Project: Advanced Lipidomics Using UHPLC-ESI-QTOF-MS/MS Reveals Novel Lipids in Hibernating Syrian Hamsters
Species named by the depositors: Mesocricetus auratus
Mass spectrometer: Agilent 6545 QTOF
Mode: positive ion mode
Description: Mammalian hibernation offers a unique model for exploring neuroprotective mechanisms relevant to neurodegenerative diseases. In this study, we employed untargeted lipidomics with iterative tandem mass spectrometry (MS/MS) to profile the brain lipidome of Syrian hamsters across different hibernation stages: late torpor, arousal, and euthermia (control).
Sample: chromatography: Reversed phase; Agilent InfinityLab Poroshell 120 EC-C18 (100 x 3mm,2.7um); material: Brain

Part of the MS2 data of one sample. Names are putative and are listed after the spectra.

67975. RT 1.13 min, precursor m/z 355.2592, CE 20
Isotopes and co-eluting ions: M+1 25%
46.029 ... 27.7 [CH4NO+]
59.062 ... 61.1 [C2H7N2+]
85.039 ... 100.0 [C3H5N2O+]
90.056 ... 24.7 [C3H8NO2+]
93.070 ... 29.4 [C7H9+]
127.015 ... 34.2 [C4H3N2O3+]
219.174 ... 36.4 [C15H23O+]
232.141 ... 26.0
257.193 ... 24.9
296.291 ... 33.9
168313. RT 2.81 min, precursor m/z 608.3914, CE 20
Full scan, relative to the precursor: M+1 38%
59.062 ... 11.2
86.096 ... 4.6 [C5H12N+]
89.060 ... 10.0 [C4H9O2+]
104.104 ... 14.2
184.075 ... 100.0
339.291 ... 15.5 [C21H39O3+]
479.362 ... 6.3
496.344 ... 17.2
496.803 ... 5.1
608.391 ... 24.4 [precursor]
203183. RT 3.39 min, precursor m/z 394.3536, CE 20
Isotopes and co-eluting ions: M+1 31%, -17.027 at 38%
45.035 ... 31.1 [C2H5O+]
57.070 ... 57.6 [C4H9+]
59.062 ... 28.6
89.060 ... 100.0
133.086 ... 67.7
151.096 ... 20.7 [C6H15O4+]
177.102 ... 16.1
195.122 ... 85.4 [C8H19O5+]
230.914 ... 15.6
376.304 ... 15.7

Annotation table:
67975 (355.2592): Best formula C19H34N2O4 as [M+H]+; not identified further.
168313 (608.3914): Composition C30H59NO9P+; not identified further.
203183 (394.3536): Likely formula C21H44O5 ([M+NH4]+, ion C21H48NO5+).
Structure candidates for C21H44O5 [M+NH4]+, most likely first: 2-[2-[2-(2-tridecoxyethoxy)ethoxy]ethoxy]ethanol, CCCCCCCCCCCCCOCCOCCOCCOCCO 13%; 2-[2-[2-(2-tridecan-7-yloxyethoxy)ethoxy]ethoxy]ethanol, CCCCCCC(CCCCCC)OCCOCCOCCOCCO 6%; CCCCCCCCCCCC(C)OCCOCCOCCOCCO (in silico) 4%; none of these 77%
